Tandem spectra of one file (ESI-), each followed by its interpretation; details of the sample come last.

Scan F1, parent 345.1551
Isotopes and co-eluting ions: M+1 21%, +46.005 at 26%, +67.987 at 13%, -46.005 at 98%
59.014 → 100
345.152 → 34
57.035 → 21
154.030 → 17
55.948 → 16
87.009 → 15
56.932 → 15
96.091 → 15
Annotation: Composition C16H25O8-; not identified further. RT = 730 s Energy setting: 30.
Annotated peaks: 345.152 precursor; 87.009 C3H3O3-; 59.014 C2H3O2-; 57.035 C3H5O-

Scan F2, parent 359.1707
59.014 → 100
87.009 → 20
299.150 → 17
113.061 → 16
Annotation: Composition C17H27O8-; not identified further. RT = 730 s Energy setting: 30.
Annotated peaks: 299.150 C15H23O6-; 113.061 C6H9O2-; 87.009 C3H3O3-; 59.014 C2H3O2-

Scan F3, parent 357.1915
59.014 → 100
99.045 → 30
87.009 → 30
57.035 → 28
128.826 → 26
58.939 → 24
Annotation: Composition C18H29O7-; not identified further. RT = 730 s Energy setting: 30.
Annotated peaks: 99.045 C5H7O2-; 87.009 C3H3O3-; 59.014 C2H3O2-; 57.035 C3H5O-

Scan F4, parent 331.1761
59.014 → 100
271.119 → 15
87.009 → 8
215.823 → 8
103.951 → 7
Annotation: Composition C16H27O7-; not identified further. RT = 730 s Energy setting: 30.
Annotated peaks: 271.119 C13H19O6-; 87.009 C3H3O3-; 59.014 C2H3O2-

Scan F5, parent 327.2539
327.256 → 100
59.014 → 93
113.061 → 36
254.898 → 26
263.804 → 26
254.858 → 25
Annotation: Composition C19H35O4-; not identified further. RT = 730 s Energy setting: 30.
Annotated peaks: 327.256 precursor; 113.061 C6H9O2-; 59.014 C2H3O2-

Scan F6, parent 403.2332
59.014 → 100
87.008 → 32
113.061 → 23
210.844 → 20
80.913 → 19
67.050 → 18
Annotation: Composition C20H35O8-; not identified further. RT = 731 s Energy setting: 30.
Annotated peaks: 113.061 C6H9O2-; 87.008 C3H3O3-; 59.014 C2H3O2-

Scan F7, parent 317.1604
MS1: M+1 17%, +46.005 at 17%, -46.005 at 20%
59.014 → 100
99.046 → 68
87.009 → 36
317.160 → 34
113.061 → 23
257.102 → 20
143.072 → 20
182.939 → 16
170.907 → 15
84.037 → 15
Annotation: Composition C15H25O7-; not identified further. RT = 731 s Energy setting: 30.
Annotated peaks: 317.160 precursor; 143.072 C7H11O3-; 113.061 C6H9O2-; 99.046 C5H7O2-; 87.009 C3H3O3-; 59.014 C2H3O2-

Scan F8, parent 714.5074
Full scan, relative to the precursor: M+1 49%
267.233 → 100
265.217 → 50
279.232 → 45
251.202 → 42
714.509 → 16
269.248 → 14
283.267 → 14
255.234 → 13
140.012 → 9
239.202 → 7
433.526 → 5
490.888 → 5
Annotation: Head-group and chain ions give phosphatidylethanolamine: PE 17:1_17:1, C39H74NO8P, [M-H]-. RT = 731 s Energy setting: 30.
Annotated peaks: 714.509 precursor; 279.232 C18H31O2-; 269.248 C17H33O2-; 267.233 C17H31O2-; 265.217 C17H29O2-; 255.234 C16H31O2-; 251.202 C16H27O2-; 239.202 C15H27O2-; 140.012 C2H7NO4P-

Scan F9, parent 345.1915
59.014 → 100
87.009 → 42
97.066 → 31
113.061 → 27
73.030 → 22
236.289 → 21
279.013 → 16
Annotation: Composition C17H29O7-; not identified further. RT = 732 s Energy setting: 30.
Annotated peaks: 113.061 C6H9O2-; 97.066 C6H9O-; 87.009 C3H3O3-; 73.030 C3H5O2-; 59.014 C2H3O2-

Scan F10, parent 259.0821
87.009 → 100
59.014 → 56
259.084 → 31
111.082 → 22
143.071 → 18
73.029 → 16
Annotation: Composition C11H15O7-; not identified further. RT = 732 s Energy setting: 30.
Annotated peaks: 259.084 precursor; 143.071 C7H11O3-; 111.082 C7H11O-; 87.009 C3H3O3-; 73.029 C3H5O2-; 59.014 C2H3O2-

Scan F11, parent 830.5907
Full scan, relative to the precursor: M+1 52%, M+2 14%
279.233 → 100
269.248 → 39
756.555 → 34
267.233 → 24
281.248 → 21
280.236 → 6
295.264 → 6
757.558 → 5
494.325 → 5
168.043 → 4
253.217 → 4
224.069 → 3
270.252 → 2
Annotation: Fragments are those of a phosphatidylcholine. Mass fits PC 35:2, C43H82NO8P, as [M+CH3COO]-. RT = 733 s Energy setting: 30.
Annotated peaks: 756.555 C42H79NO8P-; 494.325 C24H49NO7P-; 295.264 C19H35O2-; 281.248 C18H33O2-; 279.233 C18H31O2-; 269.248 C17H33O2-; 267.233 C17H31O2-

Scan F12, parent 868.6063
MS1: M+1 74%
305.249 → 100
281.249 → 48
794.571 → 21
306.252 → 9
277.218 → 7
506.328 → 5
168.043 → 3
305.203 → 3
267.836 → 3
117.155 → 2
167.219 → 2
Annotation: PC 18:1_20:3, C46H84NO8P, [M+CH3COO]-; phosphatidylcholine by its class-specific fragments. RT = 733 s Energy setting: 30.
Annotated peaks: 794.571 C45H81NO8P-; 305.249 C20H33O2-; 281.249 C18H33O2-; 277.218 C18H29O2-

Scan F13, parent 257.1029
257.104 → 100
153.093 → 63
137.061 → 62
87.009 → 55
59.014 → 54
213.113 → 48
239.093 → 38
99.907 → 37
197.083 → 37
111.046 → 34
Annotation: Composition C12H17O6-; not identified further. RT = 733 s Energy setting: 30.
Annotated peaks: 257.104 precursor; 239.093 C12H15O5-; 213.113 C11H17O4-; 153.093 C9H13O2-; 137.061 C8H9O2-; 87.009 C3H3O3-; 59.014 C2H3O2-

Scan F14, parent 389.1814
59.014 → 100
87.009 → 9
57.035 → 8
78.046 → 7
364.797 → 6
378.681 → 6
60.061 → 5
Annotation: Composition C18H29O9-; not identified further. RT = 733 s Energy setting: 30.
Annotated peaks: 87.009 C3H3O3-; 59.014 C2H3O2-; 57.035 C3H5O-

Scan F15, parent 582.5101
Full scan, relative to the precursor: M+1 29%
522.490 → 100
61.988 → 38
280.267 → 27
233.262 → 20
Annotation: Composition C35H68NO5-; not identified further. Likely class: Sphingolipids. RT = 733 s Energy setting: 30.
Annotated peaks: 522.490 C33H64NO3-

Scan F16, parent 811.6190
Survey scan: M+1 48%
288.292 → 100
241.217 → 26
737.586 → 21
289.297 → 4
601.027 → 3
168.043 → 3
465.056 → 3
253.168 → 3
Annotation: No annotation. RT = 733 s Energy setting: 30.

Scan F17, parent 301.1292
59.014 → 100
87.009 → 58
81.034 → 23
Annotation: Composition C14H21O7-; not identified further. RT = 733 s Energy setting: 30.
Annotated peaks: 87.009 C3H3O3-; 81.034 C5H5O-; 59.014 C2H3O2-

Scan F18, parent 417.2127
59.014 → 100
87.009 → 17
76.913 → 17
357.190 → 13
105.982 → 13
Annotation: Composition C20H33O9-; not identified further. RT = 733 s Energy setting: 30.
Annotated peaks: 87.009 C3H3O3-; 59.014 C2H3O2-

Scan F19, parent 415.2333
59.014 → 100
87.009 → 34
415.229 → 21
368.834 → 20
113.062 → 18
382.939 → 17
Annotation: Composition C21H35O8-; not identified further. RT = 733 s Energy setting: 30.
Annotated peaks: 415.229 precursor; 113.062 C6H9O2-; 87.009 C3H3O3-; 59.014 C2H3O2-

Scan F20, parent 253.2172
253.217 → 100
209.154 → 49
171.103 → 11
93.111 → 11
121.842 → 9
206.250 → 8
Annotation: Composition C16H29O2-; not identified further. Possibly formed in the source. RT = 733 s Energy setting: 30.
Annotated peaks: 253.217 precursor; 209.154 C13H21O2-

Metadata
Organism or sample type: Caenorhabditis elegans
Acquired on: Thermo Orbitrap ID-X Tribrid
Genotype: osm-8(dr170) mutant
Material: whole worms (day 1 adults)
Time: day 1 adult
Medium: NGM plates with OP50, 51 mM NaCl
Method: negative mode lipidomics, C18
This injection: sample source: C.Elegans tissue
Title: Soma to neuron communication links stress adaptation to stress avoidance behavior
